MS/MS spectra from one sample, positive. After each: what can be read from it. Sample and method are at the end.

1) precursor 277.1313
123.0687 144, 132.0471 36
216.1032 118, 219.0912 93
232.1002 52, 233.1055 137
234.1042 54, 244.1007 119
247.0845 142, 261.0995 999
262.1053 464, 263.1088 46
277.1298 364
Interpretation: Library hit: 3-Desmethyltrimethoprim; C13H16N4O3; [M+H]+; COc1cc(Cc2cnc(N)nc2N)cc(O)c1OC. Ambiguous: 4-Desmethyltrimethoprim (COc1cc(Cc2cnc(N)nc2N)cc(OC)c1O) fits too. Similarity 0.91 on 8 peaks. RT 84 s.
Peaks:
- m/z 233.1055 C11H13N4O2+ loss of C2H4O
- m/z 247.0845 C11H11N4O3+ loss of C2H6
- m/z 261.0995 C12H13N4O3+ loss of CH4
- m/z 277.1298 C13H17N4O3+ (precursor)

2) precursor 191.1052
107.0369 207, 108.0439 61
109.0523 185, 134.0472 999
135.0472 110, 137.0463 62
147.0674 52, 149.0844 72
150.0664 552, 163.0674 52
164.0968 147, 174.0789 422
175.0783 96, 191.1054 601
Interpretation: Likely formula C8H10N6 ([M+H]+, ion C8H11N6+). Estimated probability 0.98. RT 153 s.
Ranked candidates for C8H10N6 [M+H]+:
- 6-N-cyclopropyl-7H-purine-2,6-diamine, Nc1nc(NC2CC2)c2[nH]cnc2n1, p=0.47
- none of these, p=0.53
Peaks:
- m/z 107.0369 C4H3N4+ loss of C4H8N2
- m/z 109.0523 C4H5N4+ loss of C4H6N2
- m/z 134.0472 C5H4N5+ loss of C3H7N
- m/z 147.0674 C7H7N4+ loss of CH4N2
- m/z 149.0844 C7H9N4+ loss of CH2N2
- m/z 174.0789 C8H8N5+ loss of NH3
- m/z 191.1054 C8H11N6+ (precursor)

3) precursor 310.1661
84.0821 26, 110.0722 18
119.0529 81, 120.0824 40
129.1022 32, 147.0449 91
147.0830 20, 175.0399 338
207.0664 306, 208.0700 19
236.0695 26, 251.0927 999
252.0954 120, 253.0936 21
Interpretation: Putatively Sinapine (C16H24NO5, [M]+): COc1cc(C=CC(=O)OCC[N+](C)(C)C)cc(OC)c1O Isomers are not excluded. (Phenylpropanoids and polyketides / Cinnamic acids and derivatives). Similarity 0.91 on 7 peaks. RT 166 s.
Peaks:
- m/z 147.0449 C9H7O2+ coumaroyl acylium
- m/z 207.0664 C11H11O4+ (piece *C(=O)C=Cc1cc(OC)c(O)c(OC)c1)
- m/z 251.0927 C13H15O5+ (piece *CCOC(=O)C=Cc1cc(OC)c(O)c(OC)c1)

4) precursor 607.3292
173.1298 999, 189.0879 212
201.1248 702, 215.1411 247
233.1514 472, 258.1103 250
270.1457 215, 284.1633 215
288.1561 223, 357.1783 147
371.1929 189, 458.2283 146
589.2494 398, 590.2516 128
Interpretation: Likely formula C25H46N6O11 ([M+H]+, ion C25H47N6O11+). Class: Carboxylic acids and derivatives. Estimated probability 0.99. RT 180 s.
Peaks:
- m/z 173.1298 C8H17N2O2+
- m/z 189.0879 C7H13N2O4+
- m/z 201.1248 C9H17N2O3+
- m/z 215.1411 C10H19N2O3+
- m/z 258.1103 C10H16N3O5+
- m/z 270.1457 C12H20N3O4+
- m/z 284.1633 C13H22N3O4+

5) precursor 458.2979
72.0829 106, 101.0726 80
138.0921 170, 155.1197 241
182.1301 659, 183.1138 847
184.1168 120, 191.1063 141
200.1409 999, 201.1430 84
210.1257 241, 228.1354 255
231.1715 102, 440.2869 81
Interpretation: Likely formula C21H39N5O6 ([M+H]+, ion C21H40N5O6+). Estimated probability 0.98. RT 184 s.
Ranked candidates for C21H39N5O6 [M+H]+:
- CC(C)CC(NC(=O)C(NC(=O)C(NC(=O)C(N)CCC(N)=O)C(C)C)C(C)C)C(=O)O (in silico), p=0.11
- CCC(C)C(NC(=O)C(NC(=O)C(NC(=O)C(N)CCC(N)=O)C(C)C)C(C)C)C(=O)O (in silico), p=0.07
- none of these, p=0.82
Peaks:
- m/z 101.0726 C4H9N2O+
- m/z 138.0921 C8H12NO+
- m/z 155.1197 C8H15N2O+
- m/z 182.1301 C9H16N3O+
- m/z 183.1138 C9H15N2O2+
- m/z 200.1409 C9H18N3O2+
- m/z 210.1257 C10H16N3O2+
- m/z 228.1354 C10H18N3O3+
- m/z 231.1715 C11H23N2O3+
- m/z 440.2869 C21H38N5O5+ loss of H2O

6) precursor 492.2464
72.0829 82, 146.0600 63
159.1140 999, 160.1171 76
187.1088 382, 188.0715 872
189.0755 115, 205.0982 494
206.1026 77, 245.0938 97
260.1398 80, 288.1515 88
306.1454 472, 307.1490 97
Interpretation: Likely formula C23H33N5O7 ([M+H]+, ion C23H34N5O7+). Estimated probability 0.98. RT 186 s.
Ranked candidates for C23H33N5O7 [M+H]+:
- CC(C)C(NC(=O)C(N)CO)C(=O)NC(C(=O)NC(Cc1c[nH]c2ccccc12)C(=O)O)C(C)O (in silico), p=0.21
- none of these, p=0.79
Peaks:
- m/z 159.1140 C7H15N2O2+
- m/z 187.1088 C8H15N2O3+
- m/z 188.0715 C11H10NO2+
- m/z 205.0982 C11H13N2O2+
- m/z 245.0938 C13H13N2O3+
- m/z 260.1398 C14H18N3O2+
- m/z 288.1515 C7H22N5O7+

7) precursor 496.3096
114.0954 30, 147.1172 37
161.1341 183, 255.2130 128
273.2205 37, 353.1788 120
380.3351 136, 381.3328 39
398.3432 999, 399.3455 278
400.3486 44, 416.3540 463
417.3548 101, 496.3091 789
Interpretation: Likely formula C27H45NO5S ([M+H]+, ion C27H46NO5S+). Class: Steroids and steroid derivatives. Estimated probability 0.98. RT 269 s.
Ranked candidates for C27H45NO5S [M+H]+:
- CC1CCC2(NC1)OC1CC3C4CCC5CC(OS(=O)(=O)O)CCC5(C)C4CCC3(C)C1C2C (in silico), p=0.19
- none of these, p=0.81
Peaks:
- m/z 161.1341 C12H17+
- m/z 255.2130 C19H27+
- m/z 353.1788 C19H29O4S+ loss of C8H17NO
- m/z 380.3351 C24H46NS+ loss of C3O5
- m/z 398.3432 C27H44NO+ loss of H2O4S
- m/z 416.3540 C27H46NO2+ loss of SO3
- m/z 496.3091 C27H46NO5S+ (precursor)

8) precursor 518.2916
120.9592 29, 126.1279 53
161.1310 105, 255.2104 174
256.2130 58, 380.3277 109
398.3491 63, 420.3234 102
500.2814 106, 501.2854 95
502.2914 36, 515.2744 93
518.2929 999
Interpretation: Likely formula C27H45NO5S ([M+Na]+, ion C27H45NNaO5S+). Class: Steroids and steroid derivatives. Another ion of the same compound would help confirm this. Estimated probability 0.92. RT 269 s.
Peaks:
- m/z 120.9592 C2HO4S+
- m/z 126.1279 C8H16N+
- m/z 500.2814 C27H43NNaO4S+ loss of H2O
- m/z 518.2929 C27H45NNaO5S+ (precursor)

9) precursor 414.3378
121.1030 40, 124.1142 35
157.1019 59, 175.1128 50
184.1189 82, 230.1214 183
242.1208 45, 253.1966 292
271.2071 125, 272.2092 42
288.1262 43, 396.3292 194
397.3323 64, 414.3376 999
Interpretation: C27H43NO2, [M+H]+: Solasodine or an isomer (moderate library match). CC1CCC2(NC1)OC1CC3C4CC=C5CC(O)CCC5(C)C4CCC3(C)C1C2C. Belongs to Lipids and lipid-like molecules > Steroids and steroid derivatives. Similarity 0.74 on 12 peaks. RT 295 s.
Peaks:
- m/z 157.1019 C12H13+
- m/z 175.1128 C12H15O+
- m/z 253.1966 C19H25+ loss of C8H19NO2
- m/z 271.2071 C19H27O+ loss of C8H17NO
- m/z 396.3292 C27H42NO+ loss of H2O
- m/z 414.3376 C27H44NO2+ (precursor)

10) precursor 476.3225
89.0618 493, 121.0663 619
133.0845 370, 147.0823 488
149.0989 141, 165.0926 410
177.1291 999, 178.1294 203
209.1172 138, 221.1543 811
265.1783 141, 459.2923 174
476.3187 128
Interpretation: Likely formula C24H42O8 ([M+NH4]+, ion C24H46NO8+). Class: Benzene and substituted derivatives. Estimated probability 0.98. RT 333 s.
Ranked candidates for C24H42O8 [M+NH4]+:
- CC(C)(C)c1ccc(OCCOCCOCCOCCOCCOCCOCCO)cc1 (in silico), p=0.20
- none of these, p=0.80
Peaks:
- m/z 89.0618 C4H9O2+
- m/z 121.0663 C8H9O+
- m/z 147.0823 C10H11O+
- m/z 165.0926 C10H13O2+
- m/z 177.1291 C12H17O+
- m/z 209.1172 C12H17O3+
- m/z 221.1543 C14H21O2+

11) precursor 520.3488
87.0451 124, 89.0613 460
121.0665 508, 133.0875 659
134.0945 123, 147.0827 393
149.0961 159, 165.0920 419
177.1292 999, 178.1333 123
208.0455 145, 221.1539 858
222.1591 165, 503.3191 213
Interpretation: Likely formula C26H46O9 ([M+NH4]+, ion C26H50NO9+). Estimated probability 0.90. RT 334 s.
Ranked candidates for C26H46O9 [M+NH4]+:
- CC(C)(C)c1ccc(OCCOCCOCCOCCOCCOCCOCCOCCO)cc1 (in silico), p=0.13
- none of these, p=0.87
Peaks:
- m/z 87.0451 C4H7O2+
- m/z 89.0613 C4H9O2+
- m/z 121.0665 C8H9O+
- m/z 133.0875 C6H13O3+
- m/z 147.0827 C10H11O+
- m/z 149.0961 C10H13O+
- m/z 165.0920 C10H13O2+
- m/z 177.1292 C12H17O+
- m/z 208.0455 C6H10NO7+
- m/z 221.1539 C14H21O2+

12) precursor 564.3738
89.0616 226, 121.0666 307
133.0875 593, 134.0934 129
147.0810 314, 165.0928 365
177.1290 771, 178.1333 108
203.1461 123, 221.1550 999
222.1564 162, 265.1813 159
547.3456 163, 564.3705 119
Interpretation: Likely formula C28H50O10 ([M+NH4]+, ion C28H54NO10+). Class: Benzene and substituted derivatives. Estimated probability 0.97. RT 335 s.
Ranked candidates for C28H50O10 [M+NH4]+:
- CC(C)(C)c1ccc(OCCOCCOCCOCCOCCOCCOCCOCCOCCO)cc1 (in silico), p=0.19
- none of these, p=0.81
Peaks:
- m/z 89.0616 C4H9O2+
- m/z 121.0666 C8H9O+
- m/z 133.0875 C6H13O3+
- m/z 147.0810 C10H11O+
- m/z 165.0928 C10H13O2+
- m/z 177.1290 C12H17O+
- m/z 203.1461 C14H19O+
- m/z 221.1550 C14H21O2+
- m/z 265.1813 C16H25O3+

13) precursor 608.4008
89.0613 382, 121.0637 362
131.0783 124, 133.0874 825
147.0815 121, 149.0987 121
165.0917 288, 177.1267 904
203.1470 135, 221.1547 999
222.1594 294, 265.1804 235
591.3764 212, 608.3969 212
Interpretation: Likely formula C30H54O11 ([M+NH4]+, ion C30H58NO11+). Class: Benzene and substituted derivatives. Estimated probability 0.97. RT 336 s.
Ranked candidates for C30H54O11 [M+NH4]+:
- CC(C)(C)c1ccc(OCCOCCOCCOCCOCCOCCOCCOCCOCCOCCO)cc1 (in silico), p=0.20
- CCCCc1ccc(OCCOCCOCCOCCOCCOCCOCCOCCOCCOCCO)cc1, p=0.06
- none of these, p=0.74
Peaks:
- m/z 89.0613 C4H9O2+
- m/z 133.0874 C6H13O3+
- m/z 147.0815 C10H11O+
- m/z 149.0987 C10H13O+
- m/z 165.0917 C10H13O2+
- m/z 221.1547 C14H21O2+
- m/z 265.1804 C16H25O3+
- m/z 591.3764 C30H55O11+ loss of NH3

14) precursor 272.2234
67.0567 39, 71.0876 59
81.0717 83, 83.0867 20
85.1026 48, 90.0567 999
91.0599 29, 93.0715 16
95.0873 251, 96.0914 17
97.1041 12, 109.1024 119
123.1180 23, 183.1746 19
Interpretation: Ion formula C15H30NO3+; adduct and structure open. Class: Carboxylic acids and derivatives. Estimated probability 1.00. RT 376 s.
Peaks:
- m/z 71.0876 C5H11+
- m/z 81.0717 C6H9+ loss of C9H21NO3
- m/z 85.1026 C6H13+ loss of C9H17NO3
- m/z 90.0567 C3H8NO2+ loss of C12H22O
- m/z 95.0873 C7H11+ loss of C8H19NO3
- m/z 109.1024 C8H13+ loss of C7H17NO3

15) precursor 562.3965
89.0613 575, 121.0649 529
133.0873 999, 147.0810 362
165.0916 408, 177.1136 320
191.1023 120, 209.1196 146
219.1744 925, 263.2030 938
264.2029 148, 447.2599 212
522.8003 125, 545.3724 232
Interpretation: Likely formula C29H52O9 ([M+NH4]+, ion C29H56NO9+). Class: Benzene and substituted derivatives. Estimated probability 0.95. RT 389 s.
Peaks:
- m/z 89.0613 C4H9O2+
- m/z 121.0649 C8H9O+
- m/z 133.0873 C6H13O3+
- m/z 147.0810 C10H11O+
- m/z 165.0916 C10H13O2+
- m/z 177.1136 C8H17O4+
- m/z 209.1196 C12H17O3+
- m/z 219.1744 C15H23O+
- m/z 263.2030 C17H27O2+
- m/z 447.2599 C22H39O9+ loss of C7H17N
- m/z 545.3724 C29H53O9+ loss of NH3

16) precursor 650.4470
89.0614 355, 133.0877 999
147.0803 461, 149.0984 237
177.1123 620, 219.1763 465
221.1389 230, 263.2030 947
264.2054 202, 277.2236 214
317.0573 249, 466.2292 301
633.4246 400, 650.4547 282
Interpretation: Ion formula C33H64NO11+; adduct and structure open. Estimated probability 0.97. RT 390 s.
Peaks:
- m/z 89.0614 C4H9O2+
- m/z 133.0877 C6H13O3+
- m/z 147.0803 C10H11O+
- m/z 149.0984 C10H13O+
- m/z 177.1123 C8H17O4+
- m/z 219.1763 C15H23O+
- m/z 221.1389 C10H21O5+
- m/z 263.2030 C17H27O2+
- m/z 466.2292 C20H36NO11+ loss of C13H28
- m/z 633.4246 C33H61O11+ loss of NH3
- m/z 650.4547 C33H64NO11+ (precursor)

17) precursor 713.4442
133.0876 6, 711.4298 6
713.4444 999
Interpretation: Likely formula C36H66O12 ([M+Na]+, ion C36H66NaO12+). Another ion of the same compound would help confirm this. Estimated probability 0.91. RT 408 s.
Peaks:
- m/z 133.0876 C6H13O3+
- m/z 713.4444 C36H66NaO12+ (precursor)

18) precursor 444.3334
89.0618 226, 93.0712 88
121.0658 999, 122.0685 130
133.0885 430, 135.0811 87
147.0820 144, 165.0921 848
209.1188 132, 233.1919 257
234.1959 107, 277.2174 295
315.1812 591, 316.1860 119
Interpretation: Ion formula C24H46NO6+; adduct and structure open. Class: Benzene and substituted derivatives. Estimated probability 1.00. RT 408 s.
Peaks:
- m/z 93.0712 C7H9+
- m/z 121.0658 C8H9O+
- m/z 135.0811 C9H11O+
- m/z 147.0820 C10H11O+
- m/z 165.0921 C10H13O2+
- m/z 209.1188 C12H17O3+
- m/z 233.1919 C16H25O+
- m/z 315.1812 C16H27O6+ loss of C8H19N

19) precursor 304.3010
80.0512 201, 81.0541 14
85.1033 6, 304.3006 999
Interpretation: Cetylpyridinium, CCCCCCCCCCCCCCCC[n+]1ccccc1 or a close isomer (C21H38N, [M]+). Class: Pyridines and derivatives. Estimated probability 0.97. RT 412 s.
Ranked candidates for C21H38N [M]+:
- Cetylpyridinium, CCCCCCCCCCCCCCCC[n+]1ccccc1, p=0.97
- none of these, p=0.03
Peaks:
- m/z 80.0512 C5H6N+
- m/z 304.3006 C21H38N+ (precursor)

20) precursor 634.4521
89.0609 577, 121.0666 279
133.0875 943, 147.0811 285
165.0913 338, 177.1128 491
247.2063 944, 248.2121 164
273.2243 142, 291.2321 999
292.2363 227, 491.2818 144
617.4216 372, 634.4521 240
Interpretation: Ion formula C33H64NO10+; adduct and structure open. Class: Phenol ethers. Estimated probability 1.00. RT 420 s.
Peaks:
- m/z 89.0609 C4H9O2+
- m/z 121.0666 C8H9O+
- m/z 133.0875 C6H13O3+
- m/z 147.0811 C10H11O+
- m/z 165.0913 C10H13O2+
- m/z 177.1128 C8H17O4+
- m/z 247.2063 C17H27O+
- m/z 273.2243 C19H29O+
- m/z 291.2321 C19H31O2+
- m/z 634.4521 C33H64NO10+ (precursor)

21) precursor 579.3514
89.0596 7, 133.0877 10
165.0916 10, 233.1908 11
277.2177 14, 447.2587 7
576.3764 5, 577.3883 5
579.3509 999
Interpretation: Likely formula C30H52O9 ([M+Na]+, ion C30H52NaO9+). Another ion of the same compound would help confirm this. Estimated probability 0.90. RT 432 s.
Peaks:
- m/z 89.0596 C4H9O2+
- m/z 133.0877 C6H13O3+
- m/z 165.0916 C10H13O2+
- m/z 579.3509 C30H52NaO9+ (precursor)

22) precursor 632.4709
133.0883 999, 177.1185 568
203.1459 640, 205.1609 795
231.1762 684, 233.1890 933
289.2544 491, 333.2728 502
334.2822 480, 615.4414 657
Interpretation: No confident match or formula. RT 457 s.

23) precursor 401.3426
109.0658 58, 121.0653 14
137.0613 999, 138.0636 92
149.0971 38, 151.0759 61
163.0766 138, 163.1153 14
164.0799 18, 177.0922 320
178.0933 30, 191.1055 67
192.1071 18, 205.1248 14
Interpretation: Ion formula C27H45O2+; adduct and structure open. Class: Prenol lipids. Estimated probability 0.99. RT 493 s.
Ranked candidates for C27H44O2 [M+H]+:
- CC(=CCCC1(C)CCc2cc(O)cc(C)c2O1)CCCC(C)CCCC(C)C, p=0.30
- none of these, p=0.70
Peaks:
- m/z 109.0658 C7H9O+
- m/z 137.0613 C8H9O2+
- m/z 151.0759 C9H11O2+
- m/z 163.0766 C10H11O2+
- m/z 177.0922 C11H13O2+

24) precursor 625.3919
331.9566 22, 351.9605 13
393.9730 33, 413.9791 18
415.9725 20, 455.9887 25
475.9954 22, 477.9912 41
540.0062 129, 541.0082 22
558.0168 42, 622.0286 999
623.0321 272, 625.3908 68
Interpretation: Unassigned. RT 516 s.

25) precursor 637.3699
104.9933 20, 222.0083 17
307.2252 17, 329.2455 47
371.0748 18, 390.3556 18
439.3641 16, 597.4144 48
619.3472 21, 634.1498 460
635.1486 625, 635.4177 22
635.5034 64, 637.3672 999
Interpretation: No annotation. RT 529 s.

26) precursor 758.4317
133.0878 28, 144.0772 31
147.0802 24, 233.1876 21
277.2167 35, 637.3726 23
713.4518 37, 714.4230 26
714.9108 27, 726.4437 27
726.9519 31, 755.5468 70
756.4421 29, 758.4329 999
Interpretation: Not annotated. RT 532 s.

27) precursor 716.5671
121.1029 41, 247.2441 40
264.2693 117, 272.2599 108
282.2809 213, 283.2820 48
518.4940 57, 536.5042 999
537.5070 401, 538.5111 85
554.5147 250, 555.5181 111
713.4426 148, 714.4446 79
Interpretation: Likely formula C40H77NO9 ([M+H]+, ion C40H78NO9+). Class: Sphingolipids. Estimated probability 0.99. RT 560 s.
Peaks:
- m/z 121.1029 C9H13+
- m/z 264.2693 C18H34N+
- m/z 272.2599 C16H34NO2+
- m/z 282.2809 C18H36NO+
- m/z 518.4940 C34H64NO2+ loss of C6H14O7
- m/z 536.5042 C34H66NO3+ loss of C6H12O6
- m/z 554.5147 C34H68NO4+ loss of C6H10O5

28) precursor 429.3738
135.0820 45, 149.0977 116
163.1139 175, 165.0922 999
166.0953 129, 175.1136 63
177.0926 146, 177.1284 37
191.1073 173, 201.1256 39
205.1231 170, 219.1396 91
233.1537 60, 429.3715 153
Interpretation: Ion formula C29H49O2+; adduct and structure open. Class: Prenol lipids. Estimated probability 0.98. RT 585 s.
Ranked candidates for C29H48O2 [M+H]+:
- Cc1c(C)c2c(c(C)c1O)CCC(C)(C=CCC(C)CCCC(C)CCCC(C)C)O2, p=0.26
- none of these, p=0.74
Peaks:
- m/z 135.0820 C9H11O+
- m/z 149.0977 C10H13O+
- m/z 163.1139 C11H15O+
- m/z 165.0922 C10H13O2+
- m/z 175.1136 C12H15O+
- m/z 177.0926 C11H13O2+
- m/z 191.1073 C12H15O2+
- m/z 205.1231 C13H17O2+
- m/z 219.1396 C14H19O2+
- m/z 233.1537 C15H21O2+ loss of C14H28
- m/z 429.3715 C29H49O2+ (precursor)

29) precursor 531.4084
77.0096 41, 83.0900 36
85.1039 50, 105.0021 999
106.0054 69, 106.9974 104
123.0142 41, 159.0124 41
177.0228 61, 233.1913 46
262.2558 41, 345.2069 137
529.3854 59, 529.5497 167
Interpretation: Likely formula C30H58O5S ([M+H]+, ion C30H59O5S+). Class: Carboxylic acids and derivatives. Estimated probability 0.95. RT 592 s.
Ranked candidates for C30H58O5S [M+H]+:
- Didodecyl 3,3'-sulphinylbispropionate, CCCCCCCCCCCCOC(=O)CC[S+]([O-])CCC(=O)OCCCCCCCCCCCC, p=0.30
- CCCCCCCCCCCCOC(=O)CCSCCC(=O)OCCCCCCC(O)CCCCC, p=0.04
- CCCCCCCCCCCCOC(=O)CCSCC(O)C(=O)OCCCCCCCCCCCC, p=0.03
- CCCCCCCCCCCCOC(=O)CCSCCC(=O)OCCCCCCCCCCCCO (in silico), p=0.03
- none of these, p=0.60
Peaks:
- m/z 105.0021 C3H5O2S+
- m/z 106.9974 C2H3O5+
- m/z 159.0124 C6H7O3S+
- m/z 177.0228 C6H9O4S+
- m/z 233.1913 C16H25O+

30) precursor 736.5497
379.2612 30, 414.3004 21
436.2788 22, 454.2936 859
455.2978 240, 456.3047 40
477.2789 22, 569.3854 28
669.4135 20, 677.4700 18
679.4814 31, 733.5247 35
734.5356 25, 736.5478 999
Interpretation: Likely formula C44H75NO6 ([M+Na]+, ion C44H75NNaO6+). Class: Steroids and steroid derivatives. Estimated probability 0.95. RT 593 s.
Ranked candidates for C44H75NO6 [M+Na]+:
- CCCCCCCCC=CCCCCCCCC(=O)OC1CCC2(C)C(CCC3C2CC(O)C2(C)C(C(C)CCC(=O)NCC(=O)O)CCC32)C1 (in silico), p=0.08
- CCCCCCCCC=CCCCCCCCC(=O)OC1CC2C(CCC3CC(O)CCC32C)C2CCC(C(C)CCC(=O)NCC(=O)O)C12C (in silico), p=0.05
- CCCCCCCCC=CCCCCCCCC(=O)OC1CC2CC(O)CCC2(C)C2CCC3(C)C(C(C)CCC(=O)NCC(=O)O)CCC3C12 (in silico), p=0.03
- none of these, p=0.84
Peaks:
- m/z 454.2936 C26H41NNaO4+
- m/z 736.5478 C44H75NNaO6+ (precursor)

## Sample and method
Species: Homo sapiens
Acquired on: maXis
Study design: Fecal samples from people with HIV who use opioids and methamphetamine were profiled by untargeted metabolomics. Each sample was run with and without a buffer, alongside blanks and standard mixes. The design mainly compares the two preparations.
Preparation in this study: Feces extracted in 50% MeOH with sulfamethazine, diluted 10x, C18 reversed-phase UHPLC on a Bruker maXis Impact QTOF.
Sample metadata: clinical group: HIV infection with opioid and methamphetamine addiction; material: feces; method: C18 RP-UHPLC, Bruker maXis Impact; extract: 50% methanol; treatment: with buffer
Title: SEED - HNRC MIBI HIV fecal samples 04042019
Tags: CMI, SEED, HIV, fecal, Human
Accession: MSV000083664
